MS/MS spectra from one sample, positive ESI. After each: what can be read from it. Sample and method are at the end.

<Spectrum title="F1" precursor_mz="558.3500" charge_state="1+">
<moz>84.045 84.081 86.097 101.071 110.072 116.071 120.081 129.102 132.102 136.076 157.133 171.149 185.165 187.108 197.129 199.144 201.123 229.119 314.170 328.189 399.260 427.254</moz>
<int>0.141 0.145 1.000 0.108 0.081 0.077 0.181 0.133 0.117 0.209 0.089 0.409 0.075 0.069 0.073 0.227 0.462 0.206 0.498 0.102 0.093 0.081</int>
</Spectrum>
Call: Fragment formulas: 314.170 C14H24N3O5+, 201.123 C9H17N2O3+, 86.097 C5H12N+. Ion C26H48N5O8+, likely [M+H]+ of C26H47N5O8; structure open. tR 307 s.

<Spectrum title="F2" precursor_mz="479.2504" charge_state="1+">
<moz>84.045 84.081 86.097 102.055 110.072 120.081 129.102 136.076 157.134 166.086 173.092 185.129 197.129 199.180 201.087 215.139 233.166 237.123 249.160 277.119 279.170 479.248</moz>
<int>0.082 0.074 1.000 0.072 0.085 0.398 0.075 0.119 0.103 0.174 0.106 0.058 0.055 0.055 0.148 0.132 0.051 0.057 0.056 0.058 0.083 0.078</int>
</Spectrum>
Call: Fragments: 201.087 C8H13N2O4+, 166.086 C9H12NO2+, 86.097 C5H12N+. Ion C23H35N4O7+, likely [M+H]+ of C23H34N4O7; structure open. tR 282 s.

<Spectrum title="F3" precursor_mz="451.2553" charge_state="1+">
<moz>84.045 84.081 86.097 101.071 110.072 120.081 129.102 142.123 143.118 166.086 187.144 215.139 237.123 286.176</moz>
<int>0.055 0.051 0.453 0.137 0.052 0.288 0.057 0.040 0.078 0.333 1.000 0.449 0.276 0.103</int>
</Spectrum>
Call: Fragments: 187.144 C9H19N2O2+, 86.097 C5H12N+. Ion C22H35N4O6+, likely [M+H]+ of C22H34N4O6; structure open. Likely class: Polypeptides. tR 279 s.

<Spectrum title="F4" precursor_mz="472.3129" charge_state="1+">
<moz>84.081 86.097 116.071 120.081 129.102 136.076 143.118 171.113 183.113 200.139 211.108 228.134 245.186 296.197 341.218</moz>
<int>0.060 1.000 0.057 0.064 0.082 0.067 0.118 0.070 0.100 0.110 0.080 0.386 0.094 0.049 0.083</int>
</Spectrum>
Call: Main product ions: 228.134 C10H18N3O3+, 143.118 C7H15N2O+, 86.097 C5H12N+. Ion C22H42N5O6+, likely [M+H]+ of C22H41N5O6; structure open. tR 310 s.

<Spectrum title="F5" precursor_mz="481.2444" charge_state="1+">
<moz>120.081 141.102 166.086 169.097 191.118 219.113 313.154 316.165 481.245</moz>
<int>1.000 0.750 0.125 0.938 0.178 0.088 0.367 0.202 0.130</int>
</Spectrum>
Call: Fragment formulas: 316.165 C17H22N3O3+, 313.154 C18H21N2O3+, 191.118 C11H15N2O+, 169.097 C8H13N2O2+, 166.086 C9H12NO2+, 141.102 C7H13N2O+. Ion C26H33N4O5+, likely [M+H]+ of C26H32N4O5; structure open. Likely class: Polypeptides. tR 314 s.
Structure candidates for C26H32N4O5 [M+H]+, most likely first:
- CC(NC(=O)C1CCCN1)C(=O)NC(Cc1ccccc1)C(=O)NC(Cc1ccccc1)C(=O)O (in silico) 0.22
- not listed 0.78

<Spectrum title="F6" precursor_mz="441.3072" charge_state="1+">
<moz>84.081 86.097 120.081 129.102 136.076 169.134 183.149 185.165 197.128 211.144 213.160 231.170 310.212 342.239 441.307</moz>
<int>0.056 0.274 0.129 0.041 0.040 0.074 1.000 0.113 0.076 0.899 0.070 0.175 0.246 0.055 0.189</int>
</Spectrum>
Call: Main product ions: 310.212 C16H28N3O3+, 211.144 C11H19N2O2+, 183.149 C10H19N2O+, 86.097 C5H12N+. Ion C22H41N4O5+, likely [M+H]+ of C22H40N4O5; structure open. tR 299 s.

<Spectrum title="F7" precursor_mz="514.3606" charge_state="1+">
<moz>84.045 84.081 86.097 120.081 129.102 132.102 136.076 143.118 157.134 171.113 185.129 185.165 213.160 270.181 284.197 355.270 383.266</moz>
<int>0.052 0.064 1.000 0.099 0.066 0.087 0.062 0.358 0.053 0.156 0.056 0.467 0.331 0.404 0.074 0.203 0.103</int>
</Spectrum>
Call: Assigned ions: 270.181 C13H24N3O3+, 185.165 C10H21N2O+, 86.097 C5H12N+. Ion C25H48N5O6+, likely [M+H]+ of C25H47N5O6; structure open. tR 311 s.

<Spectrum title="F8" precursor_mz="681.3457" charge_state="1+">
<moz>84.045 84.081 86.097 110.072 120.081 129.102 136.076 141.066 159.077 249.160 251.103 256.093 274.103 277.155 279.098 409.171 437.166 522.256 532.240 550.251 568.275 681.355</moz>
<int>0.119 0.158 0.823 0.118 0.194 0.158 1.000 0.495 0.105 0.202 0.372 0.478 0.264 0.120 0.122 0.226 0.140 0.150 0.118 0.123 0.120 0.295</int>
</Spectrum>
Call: Main product ions: 274.103 C10H16N3O6+, 256.093 C10H14N3O5+, 251.103 C12H15N2O4+, 141.066 C6H9N2O2+, 136.076 C8H10NO+, 86.097 C5H12N+. Ion C31H49N6O11+, likely [M+H]+ of C31H48N6O11; structure open. Likely class: Polypeptides. tR 298 s.

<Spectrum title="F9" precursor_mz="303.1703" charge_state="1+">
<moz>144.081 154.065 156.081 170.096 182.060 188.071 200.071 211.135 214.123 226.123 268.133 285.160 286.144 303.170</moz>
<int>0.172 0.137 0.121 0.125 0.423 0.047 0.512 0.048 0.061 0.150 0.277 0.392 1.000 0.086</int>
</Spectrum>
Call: Peaks explained: 286.144 C17H20NO3+, 285.160 C17H21N2O2+, 268.133 C17H18NO2+, 226.123 C15H16NO+, 200.071 C12H10NO2+, 144.081 C10H10N+. Ion C17H23N2O3+, likely [M+H]+ of C17H22N2O3; structure open. tR 285 s.

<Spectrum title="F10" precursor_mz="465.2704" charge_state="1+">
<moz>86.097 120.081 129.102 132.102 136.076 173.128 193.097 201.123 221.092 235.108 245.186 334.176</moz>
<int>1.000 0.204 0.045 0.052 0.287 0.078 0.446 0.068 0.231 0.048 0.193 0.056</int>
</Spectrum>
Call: Assigned ions: 221.092 C11H13N2O3+, 193.097 C10H13N2O2+, 136.076 C8H10NO+, 86.097 C5H12N+. Ion C23H37N4O6+, likely [M+H]+ of C23H36N4O6; structure open. Likely class: Polypeptides. tR 297 s.

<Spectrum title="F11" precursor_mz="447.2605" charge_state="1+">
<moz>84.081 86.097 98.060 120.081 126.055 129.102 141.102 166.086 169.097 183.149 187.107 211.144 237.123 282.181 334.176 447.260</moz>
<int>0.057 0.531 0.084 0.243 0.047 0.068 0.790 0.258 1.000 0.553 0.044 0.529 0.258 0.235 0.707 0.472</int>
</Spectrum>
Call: Main product ions: 169.097 C8H13N2O2+, 141.102 C7H13N2O+. Ion C23H35N4O5+, likely [M+H]+ of C23H34N4O5; structure open. tR 282 s.
Structure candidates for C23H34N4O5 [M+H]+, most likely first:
- CC(C)CC(N)C(=O)N1CCCC1C(=O)NC(C)C(=O)NC(Cc1ccccc1)C(=O)O (in silico) 0.06
- CCC(C)C(N)C(=O)N1CCCC1C(=O)NC(C)C(=O)NC(Cc1ccccc1)C(=O)O (in silico) 0.04
- not listed 0.90

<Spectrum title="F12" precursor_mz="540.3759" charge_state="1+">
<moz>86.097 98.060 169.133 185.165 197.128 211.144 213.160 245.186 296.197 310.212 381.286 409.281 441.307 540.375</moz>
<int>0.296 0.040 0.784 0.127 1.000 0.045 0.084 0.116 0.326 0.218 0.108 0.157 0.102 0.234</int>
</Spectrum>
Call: Fragment formulas: 296.197 C15H26N3O3+, 197.128 C10H17N2O2+, 169.133 C9H17N2O+. Ion C27H50N5O6+, likely [M+H]+ of C27H49N5O6; structure open. Likely class: Polypeptides. tR 315 s.

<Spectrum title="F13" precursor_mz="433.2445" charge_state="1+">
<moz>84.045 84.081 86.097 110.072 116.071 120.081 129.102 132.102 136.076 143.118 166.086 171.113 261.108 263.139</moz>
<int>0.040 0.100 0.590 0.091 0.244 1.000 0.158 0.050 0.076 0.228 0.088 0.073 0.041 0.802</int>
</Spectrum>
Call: Main product ions: 263.139 C14H19N2O3+, 143.118 C7H15N2O+, 116.071 C5H10NO2+, 110.072 C5H8N3+, 86.097 C5H12N+, 84.081 C5H10N+. Ion C22H33N4O5+, likely [M+H]+ of C22H32N4O5; structure open. Likely class: Polypeptides. tR 306 s.
Structure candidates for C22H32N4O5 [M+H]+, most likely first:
- CC(N)C(=O)NC(C(=O)NC(Cc1ccccc1)C(=O)N1CCCC1C(=O)O)C(C)C (in silico) 0.14
- not listed 0.86

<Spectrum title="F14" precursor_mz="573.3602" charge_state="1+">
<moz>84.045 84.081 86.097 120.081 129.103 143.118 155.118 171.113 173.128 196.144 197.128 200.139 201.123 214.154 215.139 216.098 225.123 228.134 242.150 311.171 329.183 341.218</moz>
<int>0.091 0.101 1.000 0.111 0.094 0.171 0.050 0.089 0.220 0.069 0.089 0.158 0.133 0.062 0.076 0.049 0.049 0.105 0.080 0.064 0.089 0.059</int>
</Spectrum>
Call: Peaks explained: 200.139 C9H18N3O2+, 173.128 C8H17N2O2+, 143.118 C7H15N2O+, 86.097 C5H12N+. Ion C26H49N6O8+, likely [M+H]+ of C26H48N6O8; structure open. Likely class: Carboxylic acids and derivatives. tR 309 s.

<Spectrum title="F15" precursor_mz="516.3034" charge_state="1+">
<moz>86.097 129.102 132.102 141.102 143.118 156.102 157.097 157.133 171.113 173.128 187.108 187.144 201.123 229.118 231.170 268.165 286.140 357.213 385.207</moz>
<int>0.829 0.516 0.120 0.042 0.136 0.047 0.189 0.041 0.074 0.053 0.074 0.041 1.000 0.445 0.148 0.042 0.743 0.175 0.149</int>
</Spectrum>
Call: Peaks explained: 357.213 C16H29N4O5+, 286.140 C12H20N3O5+, 229.118 C10H17N2O4+, 201.123 C9H17N2O3+, 157.097 C7H13N2O2+, 86.097 C5H12N+. Ion C23H42N5O8+, likely [M+H]+ of C23H41N5O8; structure open. tR 283 s.

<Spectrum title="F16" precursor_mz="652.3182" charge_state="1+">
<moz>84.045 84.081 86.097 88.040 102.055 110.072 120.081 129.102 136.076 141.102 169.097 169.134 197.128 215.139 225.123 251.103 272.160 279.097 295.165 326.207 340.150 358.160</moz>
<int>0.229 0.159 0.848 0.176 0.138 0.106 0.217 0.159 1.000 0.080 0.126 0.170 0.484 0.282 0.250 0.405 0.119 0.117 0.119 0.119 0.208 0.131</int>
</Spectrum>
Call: Assigned ions: 136.076 C8H10NO+, 86.097 C5H12N+. Ion C30H46N5O11+, likely [M+H]+ of C30H45N5O11; structure open. Likely class: Polypeptides. tR 292 s.

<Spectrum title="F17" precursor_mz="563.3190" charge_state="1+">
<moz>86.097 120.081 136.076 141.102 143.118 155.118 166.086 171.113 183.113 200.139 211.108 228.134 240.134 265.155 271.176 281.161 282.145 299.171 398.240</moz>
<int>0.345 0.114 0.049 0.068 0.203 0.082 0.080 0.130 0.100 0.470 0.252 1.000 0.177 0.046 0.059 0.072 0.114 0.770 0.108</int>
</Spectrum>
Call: Fragment formulas: 299.171 C13H23N4O4+, 228.134 C10H18N3O3+. Ion C27H43N6O7+, likely [M+H]+ of C27H42N6O7; structure open. tR 308 s.
Structure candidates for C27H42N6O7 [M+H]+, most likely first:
- CC(C)CC(NC(=O)C(N)CC(N)=O)C(=O)NC(C)C(=O)NC(C(=O)NC(Cc1ccccc1)C(=O)O)C(C)C (in silico) 0.20
- not listed 0.80

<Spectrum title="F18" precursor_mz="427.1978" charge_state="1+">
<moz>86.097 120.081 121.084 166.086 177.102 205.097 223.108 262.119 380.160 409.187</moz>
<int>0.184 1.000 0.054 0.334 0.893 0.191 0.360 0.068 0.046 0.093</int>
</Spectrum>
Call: Peaks explained: 223.108 C11H15N2O3+, 177.102 C10H13N2O+. Ion C22H27N4O5+, likely [M+H]+ of C22H26N4O5; structure open. tR 297 s.
Structure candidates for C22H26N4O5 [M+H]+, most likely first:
- PheGlyGlyPhe, NC(Cc1ccccc1)C(=O)NCC(=O)NCC(=O)NC(Cc1ccccc1)C(=O)O 0.12
- NCC(=O)NC(Cc1ccccc1)C(=O)NCC(=O)NC(Cc1ccccc1)C(=O)O (in silico) 0.09
- NC(Cc1ccccc1)C(=O)NCC(=O)NC(Cc1ccccc1)C(=O)NCC(=O)O 0.03
- NCC(=O)NC(Cc1ccccc1)C(=O)OC(=O)C(Cc1ccccc1)NC(=O)CN (in silico) 0.03
- not listed 0.73

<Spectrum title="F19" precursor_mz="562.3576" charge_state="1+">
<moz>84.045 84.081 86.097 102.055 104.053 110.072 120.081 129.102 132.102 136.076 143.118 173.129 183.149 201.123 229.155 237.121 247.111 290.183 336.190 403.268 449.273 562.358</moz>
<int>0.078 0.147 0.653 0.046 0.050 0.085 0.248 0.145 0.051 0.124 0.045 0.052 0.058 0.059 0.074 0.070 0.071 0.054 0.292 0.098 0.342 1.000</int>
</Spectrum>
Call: Assigned ions: 449.273 C21H38N4NaO5+, 336.190 C15H27N3NaO4+, 86.097 C5H12N+, 84.081 C5H10N+. Ion C27H49N5NaO6+, likely [M+Na]+ of C27H49N5O6; structure open. tR 316 s.

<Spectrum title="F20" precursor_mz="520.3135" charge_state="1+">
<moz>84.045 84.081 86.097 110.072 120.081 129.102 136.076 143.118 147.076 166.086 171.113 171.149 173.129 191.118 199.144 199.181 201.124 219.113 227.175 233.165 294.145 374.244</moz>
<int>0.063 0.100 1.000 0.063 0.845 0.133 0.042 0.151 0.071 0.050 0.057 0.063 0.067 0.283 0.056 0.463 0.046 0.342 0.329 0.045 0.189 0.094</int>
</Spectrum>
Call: Fragments: 227.175 C12H23N2O2+, 219.113 C12H15N2O2+, 199.181 C11H23N2O+, 86.097 C5H12N+. Ion C26H42N5O6+, likely [M+H]+ of C26H41N5O6; structure open. Likely class: Polypeptides. tR 286 s.

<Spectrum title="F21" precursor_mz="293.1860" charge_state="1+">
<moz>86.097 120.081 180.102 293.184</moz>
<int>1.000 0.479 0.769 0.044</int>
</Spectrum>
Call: Assigned ions: 180.102 C10H14NO2+, 86.097 C5H12N+. Ion C16H25N2O3+, likely [M+H]+ of C16H24N2O3; structure open. Likely class: Carboxylic acids and derivatives. tR 306 s.
Structure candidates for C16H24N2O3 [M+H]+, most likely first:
- COC(=O)C(Cc1ccccc1)NC(=O)C(N)CC(C)C 0.53
- not listed 0.47

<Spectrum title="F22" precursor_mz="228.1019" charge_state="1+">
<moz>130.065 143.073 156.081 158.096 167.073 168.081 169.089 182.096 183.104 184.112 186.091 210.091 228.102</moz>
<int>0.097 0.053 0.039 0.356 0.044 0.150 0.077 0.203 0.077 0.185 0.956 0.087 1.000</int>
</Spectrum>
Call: Assigned ions: 186.091 C12H12NO+, 184.112 C13H14N+, 182.096 C13H12N+, 158.096 C11H12N+. The ion is C14H14NO2+. Likely class: Indoles and derivatives. tR 296 s.

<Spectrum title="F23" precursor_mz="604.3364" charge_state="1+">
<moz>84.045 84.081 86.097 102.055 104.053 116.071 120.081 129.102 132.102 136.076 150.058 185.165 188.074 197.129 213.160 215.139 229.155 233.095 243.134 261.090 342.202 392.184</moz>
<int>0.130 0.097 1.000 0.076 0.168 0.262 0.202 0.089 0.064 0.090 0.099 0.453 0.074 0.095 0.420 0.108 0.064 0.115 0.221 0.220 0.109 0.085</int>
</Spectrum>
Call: Assigned ions: 243.134 C11H19N2O4+, 213.160 C11H21N2O2+, 185.165 C10H21N2O+, 116.071 C5H10NO2+, 104.053 C4H10NS+, 86.097 C5H12N+. Ion C27H50N5O8S+, likely [M+H]+ of C27H49N5O8S; structure open. tR 314 s.

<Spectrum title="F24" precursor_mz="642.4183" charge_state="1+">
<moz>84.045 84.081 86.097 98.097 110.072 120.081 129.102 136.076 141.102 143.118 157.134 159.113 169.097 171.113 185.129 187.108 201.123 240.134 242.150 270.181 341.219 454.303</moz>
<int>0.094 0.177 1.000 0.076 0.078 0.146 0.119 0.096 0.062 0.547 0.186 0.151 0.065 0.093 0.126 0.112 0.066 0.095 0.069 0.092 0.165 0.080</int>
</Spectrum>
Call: Fragment formulas: 143.118 C7H15N2O+, 86.097 C5H12N+. Ion C30H56N7O8+, likely [M+H]+ of C30H55N7O8; structure open. tR 292 s.

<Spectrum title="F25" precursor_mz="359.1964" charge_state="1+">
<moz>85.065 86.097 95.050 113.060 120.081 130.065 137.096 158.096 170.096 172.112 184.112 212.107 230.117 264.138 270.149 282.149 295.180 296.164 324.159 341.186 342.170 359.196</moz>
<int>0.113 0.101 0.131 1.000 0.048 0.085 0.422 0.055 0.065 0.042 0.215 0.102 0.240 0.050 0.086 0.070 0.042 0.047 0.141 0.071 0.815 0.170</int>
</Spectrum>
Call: Fragments: 342.170 C20H24NO4+, 137.096 C9H13O+, 113.060 C6H9O2+. The ion is C20H27N2O4+. tR 316 s.

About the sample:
Species named by the depositors: Lingulodinium
Acquired on: Q Exactive
Material: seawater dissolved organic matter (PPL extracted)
Setting: coastal pier, red tide bloom
Method: positive mode
Project: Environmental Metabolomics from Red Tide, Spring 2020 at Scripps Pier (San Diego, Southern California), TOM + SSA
